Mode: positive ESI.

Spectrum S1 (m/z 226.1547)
209.1273: 100 <C11H17N2O2+ loss of NH3>, 125.0702: 43 <C6H9N2O+ loss of C5H11NO>, 154.0720: 22, 211.1452: 22, 210.1374: 15,
126.0684: 15, 183.1504: 12 <C10H19N2O+ loss of HNCO>, 178.0754: 10, 169.1051: 9, 153.0703: 8,
181.1269: 8, 141.1033: 8 <C7H13N2O+ loss of C4H7NO>, 210.9951: 7, 138.1266: 7 <C9H16N+ loss of C2H4N2O2>, 151.0506: 7,
127.0866: 7 <C6H11N2O+ loss of C5H9NO>, 154.0376: 7, 192.1020: 7, 108.0844: 6, 140.0672: 6,
156.0787: 6, 113.1101: 6, 102.0959: 6, 105.0354: 6, 112.0803: 6,
149.0706: 6 <C8H9N2O+ loss of C3H11NO>, 127.0717: 6, 183.1200: 6, 113.0161: 5, 133.0703: 5,
98.0574: 5
Call: Best ion formula, uncertain: C11H20N3O2+. RT = 54 s

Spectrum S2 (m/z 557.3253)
183.0435: 100, 339.2652: 64, 321.2574: 49, 396.2870: 49 <C26H38NO2+ loss of C2H11NO5S>, 126.0218: 30 <C2H8NO3S+>,
464.2833: 24, 340.2742: 21, 521.3082: 20 <C28H45N2O5S+ loss of 2 H2O>, 211.1496: 19, 397.2940: 17,
295.2414: 14, 322.2634: 14, 522.3001: 12, 229.1573: 12 <C16H21O+>, 215.1784: 11 <C16H23+>,
229.1959: 10, 368.2974: 9, 227.1785: 9 <C17H23+>, 184.0467: 9, 213.1637: 8 <C16H21+>,
230.1670: 8, 337.2581: 8, 539.3148: 8, 159.1186: 7 <C9H19S+>, 199.1451: 7 <C10H19N2O2+>,
231.1721: 7, 161.1327: 7 <C12H17+>, 523.3158: 6, 225.1609: 6, 297.2368: 6,
147.1158: 6 <C11H15+>, 241.1918: 6, 414.2875: 6, 173.1330: 6, 217.1546: 6,
243.1672: 5
Call: C28H48N2O7S, [M+H]+: CC(CCC(=O)NCC(=O)NCCS(=O)(=O)O)C1CCC2C3CCC4CC(O)CCC4(C)C3CC(O)C12C or an isomer (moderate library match). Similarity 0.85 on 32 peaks. RT = 252 s

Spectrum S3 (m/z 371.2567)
353.2455: 100 <C24H33O2+ loss of H2O>, 371.2570: 35 <C24H35O3+ (precursor)>, 211.1473: 34 <C16H19+ loss of C8H16O3>, 159.1153: 30 <C12H15+>, 225.1644: 26 <C17H21+ loss of C7H14O3>,
157.1015: 26 <C12H13+>, 197.1318: 23 <C15H17+ loss of C9H18O3>, 354.2494: 23, 185.1343: 21, 253.1918: 20 <C19H25+ loss of C5H10O3>,
145.0998: 20 <C11H13+>, 183.1175: 15 <C14H15+ loss of C10H20O3>, 335.2379: 15 <C24H31O+ loss of 2 H2O>, 133.1010: 15 <C10H13+>, 355.2630: 15,
147.1188: 15, 213.1636: 15 <C16H21+ loss of C8H14O3>, 223.1492: 15 <C17H19+ loss of C7H16O3>, 209.1339: 15 <C16H17+ loss of C8H18O3>, 227.1422: 15 <C16H19O+ loss of C8H16O2>,
107.0849: 14 <C8H11+>, 252.1894: 13, 169.1004: 12 <C13H13+>, 173.1325: 12 <C13H17+ loss of C11H18O3>, 143.0831: 12,
171.1188: 12, 299.1978: 11 <C20H27O2+ loss of C4H8O>, 245.1512: 11 <C16H21O2+ loss of C8H14O>, 199.1492: 11 <C15H19+ loss of C9H16O3>, 259.1685: 10 <C17H23O2+ loss of C7H12O>,
105.0681: 10 <C8H9+>, 237.1644: 10 <C18H21+ loss of C6H14O3>, 119.0842: 9 <C9H11+>, 131.0895: 9, 135.1159: 9 <C10H15+>,
243.1347: 8 <C16H19O2+ loss of C8H16O>
Call: Ion formula C24H35O3+; adduct and structure open. RT = 289 s

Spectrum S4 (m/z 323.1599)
164.0716: 100 <C9H10NO2+ loss of C7H13NO3>, 136.0748: 52 <C8H10NO+ loss of C8H13NO4>, 124.0749: 30 <C7H10NO+ loss of C9H13NO4>, 182.0813: 13 <C9H12NO3+ loss of C7H11NO2>, 165.0740: 8,
167.0842: 6 <C13H11+ loss of C3H12N2O5>, 164.0124: 5, 183.0981: 5 <C5H15N2O5+ loss of C11H8>, 137.0814: 4 <C5H13O4+ loss of C11H10N2O>, 216.0914: 4,
124.0485: 3, 212.0850: 3, 251.0513: 3, 96.0792: 3, 276.1180: 3,
184.0747: 3, 227.0661: 3, 140.1033: 3, 271.1037: 3, 112.0792: 3,
159.1187: 3, 166.0497: 2, 191.1086: 2, 230.0832: 2, 140.0715: 2,
174.0856: 2, 215.0878: 2, 217.0991: 2, 187.1132: 2, 259.1410: 2,
189.1108: 2, 149.0484: 2, 137.0486: 2, 119.0895: 2, 244.1198: 2,
218.1208: 2
Call: Ion formula C16H23N2O5+; adduct and structure open. RT = 185 s

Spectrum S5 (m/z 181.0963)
136.0760: 100 <C8H10NO+ loss of CH3NO>, 164.0709: 78 <C9H10NO2+ loss of NH3>, 108.0805: 71 <C7H10N+ loss of C2H3NO2>, 149.0477: 19, 165.0751: 8,
137.0801: 7, 109.0749: 5 <C6H9N2+ loss of C3H4O2>, 122.0607: 5 <C7H8NO+ loss of C2H5NO>, 121.0498: 4, 146.0592: 4 <C9H8NO+ loss of H2O + NH3>,
148.0398: 4, 107.0722: 4, 110.0612: 4, 106.0646: 4, 135.0352: 3,
120.0443: 3, 107.0524: 3, 105.0728: 2, 135.0686: 2, 166.0679: 2,
118.0518: 2, 111.9701: 2, 119.0744: 2, 122.0791: 2, 106.0242: 2,
134.0628: 2, 119.0328: 2, 123.0639: 2, 96.0435: 2, 150.0631: 1,
108.0293: 1, 136.9473: 1, 151.0384: 1
Call: Ion formula C9H13N2O2+; adduct and structure open. RT = 182 s

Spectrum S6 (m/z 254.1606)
195.1125: 100 <C10H15N2O2+ loss of CH5N3>, 194.1290: 27 <C10H16N3O+ loss of CH4N2O>, 167.1168: 22 <C9H15N2O+ loss of C2H5N3O>, 196.1155: 21, 197.1294: 18 <C10H17N2O2+ loss of CH3N3>,
125.0720: 12 <C6H9N2O+ loss of C5H11N3O>, 169.1331: 5 <C9H17N2O+ loss of C2H3N3O>, 168.1197: 5, 98.0612: 5 <C5H8NO+ loss of C6H12N4O>, 127.0834: 5,
177.1010: 4 <C10H13N2O+ loss of CH7N3O>, 200.0340: 4, 193.1088: 3, 166.1306: 3, 99.0939: 3,
167.0742: 3, 136.0733: 3, 136.1067: 3, 122.0603: 3, 150.0941: 3,
175.0853: 3, 194.0954: 3, 148.9890: 3, 195.0492: 3, 120.0932: 3,
195.0051: 3, 229.0049: 3, 147.0607: 2, 192.1184: 2, 237.1443: 2,
234.1118: 2
Call: Ion C11H20N5O2+, likely [M+H]+ of C11H19N5O2; structure open. RT = 70 s.
Possible structures for C11H19N5O2 [M+H]+ (probability): Verpacamide A, NC(N)=NCCCC1NC(=O)C2CCCN2C1=O (0.39); none of these (0.61)

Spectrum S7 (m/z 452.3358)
398.3042: 100 <C26H40NO2+ loss of 3 H2O>, 337.2531: 72 <C24H33O+ loss of C2H13NO4>, 213.1631: 40 <C16H21+>, 319.2401: 39 <C24H31+ loss of C2H15NO5>, 144.1022: 39 <C7H14NO2+>,
227.1422: 33 <C16H19O+>, 399.3058: 32, 227.1778: 31 <C17H23+>, 199.1478: 31 <C15H19+>, 209.1329: 25 <C16H17+>,
295.2420: 21, 338.2577: 18, 159.1169: 18 <C12H15+>, 161.1334: 17 <C12H17+>, 185.1307: 17 <C14H17+>,
147.1166: 16 <C11H15+>, 211.1512: 15, 320.2445: 15, 225.1652: 14 <C17H21+>, 241.1560: 14 <C17H21O+>,
241.1903: 13, 157.1035: 12, 223.1477: 12 <C17H19+>, 416.3118: 12 <C26H42NO3+ loss of 2 H2O>, 145.1010: 11 <C11H13+>,
171.1163: 11 <C13H15+>, 201.1607: 11, 189.1262: 11 <C13H17O+>, 184.1327: 11 <C10H18NO2+>, 210.1486: 10 <C12H20NO2+>,
173.1317: 10 <C13H17+>, 293.2311: 9 <C15H33O5+ loss of C11H13N>, 187.1512: 9, 229.1568: 9 <C16H21O+>, 183.1171: 9 <C14H15+>,
119.0843: 9 <C9H11+>
Call: Ion formula C26H46NO5+; adduct and structure open. RT = 237 s

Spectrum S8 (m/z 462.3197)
337.2509: 100 <C24H33O+ loss of C3H11NO4>, 319.2407: 57 <C24H31+ loss of C3H13NO5>, 227.1420: 53 <C16H19O+>, 412.2822: 51 <C26H38NO3+ loss of CH6O2>, 209.1322: 50 <C16H17+>,
199.1472: 37 <C15H19+>, 213.1625: 35 <C16H21+>, 426.2982: 27 <C27H40NO3+ loss of 2 H2O>, 227.1782: 26 <C17H23+>, 211.1472: 23 <C16H19+>,
159.1174: 21 <C12H15+>, 225.1612: 19 <C17H21+>, 338.2543: 17, 185.1333: 16 <C14H17+>, 295.2375: 16,
229.1566: 15 <C16H21O+>, 172.0963: 14 <C8H14NO3+>, 147.1166: 14 <C11H15+>, 133.0997: 13 <C10H13+>, 462.3239: 13 <C27H44NO5+ (precursor)>,
145.1023: 12 <C11H13+>, 335.2346: 12 <C24H31O+ loss of C3H13NO4>, 320.2455: 12, 197.1320: 12 <C15H17+>, 243.1737: 12 <C17H23O+>,
241.1926: 12 <C18H25+>, 157.0994: 11 <C12H13+>, 183.1165: 11 <C14H15+>, 239.1791: 10 <C18H23+>, 237.1619: 10 <C18H21+>,
158.0813: 10 <C7H12NO3+>, 175.1479: 10 <C13H19+>, 215.1772: 10 <C16H23+>, 171.1176: 10 <C13H15+>, 293.2213: 10,
255.1754: 9 <C18H23O+>
Call: Ion formula C27H44NO5+; adduct and structure open. Class: Steroids and steroid derivatives. RT = 291 s

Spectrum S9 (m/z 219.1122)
120.0804: 100 <C8H10N+ loss of C4H5NO2>, 146.0972: 22 <C10H12N+ loss of C2H3NO2>, 103.0553: 14 <C8H7+ loss of C4H8N2O2>, 144.0454: 12 <C9H6NO+ loss of C3H9NO>, 128.0556: 11,
121.0832: 8, 113.0307: 8, 129.0670: 6 <C5H9N2O2+ loss of C7H6>, 174.0928: 5 <C11H12NO+ loss of CH3NO>, 146.0726: 4,
120.0428: 4, 117.0566: 4, 118.0668: 3, 148.0779: 3, 105.0691: 3,
131.0636: 3, 147.0975: 2, 130.0651: 2, 177.0679: 2, 191.1156: 2,
114.0299: 1, 156.0895: 1, 119.0740: 1, 127.9886: 1, 181.0920: 1,
104.0589: 1, 120.0226: 1, 122.0885: 1, 120.1119: 1, 142.0615: 1,
142.0849: 1, 104.0146: 1, 165.0875: 1
Call: Ion C12H15N2O2+, likely [M+H]+ of C12H14N2O2; structure open. RT = 151 s.
Possible structures for C12H14N2O2 [M+H]+ (probability): Cyclo(L-Phe-Ala), CC1NC(=O)C(Cc2ccccc2)NC1=O (0.45); none of these (0.55)

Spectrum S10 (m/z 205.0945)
120.0804: 100 <C8H10N+ loss of C3H3NO2>, 103.0546: 55 <C8H7+ loss of C3H6N2O2>, 114.0412: 29, 132.0818: 28 <C9H10N+ loss of C2H3NO2>, 121.0841: 19,
130.0643: 18 <C9H8N+ loss of C2H5NO2>, 131.0489: 11 <C9H7O+ loss of C2H6N2O>, 147.0562: 8 <C8H7N2O+ loss of C3H6O>, 117.0584: 7, 105.0558: 7,
115.0452: 6, 104.0575: 6, 119.0721: 6, 179.1175: 6, 116.0493: 5 <C8H6N+ loss of C3H7NO2>,
188.0309: 5, 189.0694: 5, 179.0940: 5, 103.0187: 4, 148.1101: 4,
185.0114: 4, 111.0499: 4, 130.9419: 4
Call: Ion formula C11H13N2O2+; adduct and structure open. RT = 88 s

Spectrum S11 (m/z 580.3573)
337.2527: 100 <C24H33O+>, 394.2740: 98, 319.2420: 49, 133.0589: 37 <C4H9N2O3+>, 338.2532: 36,
538.2498: 35, 293.2261: 34 <C22H29+>, 395.2758: 32, 190.0809: 29 <C6H12N3O4+>, 412.2840: 28,
366.2759: 27, 295.2407: 21 <C22H31+>, 115.0507: 19, 320.2422: 17 <C16H34NO5+>, 227.1434: 17 <C16H19O+>,
295.2119: 15, 526.3201: 14 <C30H44N3O5+ loss of 3 H2O>, 114.0558: 13 <C5H8NO2+>, 209.1334: 13 <C16H17+>, 199.1448: 13 <C10H19N2O2+>,
225.1621: 12 <C17H21+>, 355.2592: 12, 229.1567: 11 <C16H21O+>, 413.2845: 11, 213.1633: 10 <C16H21+>,
263.1779: 10, 335.2376: 10, 227.1814: 9, 211.1445: 9 <C11H19N2O2+>, 184.0738: 9,
556.2658: 9, 396.2783: 8, 539.2616: 8, 255.1745: 8 <C18H23O+>, 451.2941: 8 <C28H39N2O3+ loss of C2H11NO5>,
294.2256: 8 <C14H32NO5+>
Call: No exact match. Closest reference: a known compound, CC(CCC(=O)NCC(=O)NCC(=O)O)C1CCC2C3C(O)CC4CC(O)CCC4(C)C3CC(O)C12C ([M+H]+ 523.3378), shifted by +57.0215 (+C2H3NO). Likely C30H49N3O8, observed as [M+H]+. Treat the relationship as a lead only. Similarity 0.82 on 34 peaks. RT = 260 s

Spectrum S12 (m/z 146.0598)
128.0496: 100 <C9H6N+ loss of H2O>, 146.0593: 41 <C9H8NO+ (precursor)>, 117.0565: 21, 118.0637: 18 <C8H8N+ loss of CO>, 129.0497: 17,
119.0461: 8, 103.0533: 6 <C8H7+ loss of HNCO>, 120.0453: 5 <C7H6NO+ loss of C2H2>, 116.0521: 5, 144.0359: 4
Call: Ion formula C9H8NO+; adduct and structure open. RT = 142 s

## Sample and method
Source given for the study: animalia
Instrument: maXis
Preparation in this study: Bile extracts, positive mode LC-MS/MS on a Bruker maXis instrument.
Method: positive mode LC-MS/MS, maXis
Material: bile
Data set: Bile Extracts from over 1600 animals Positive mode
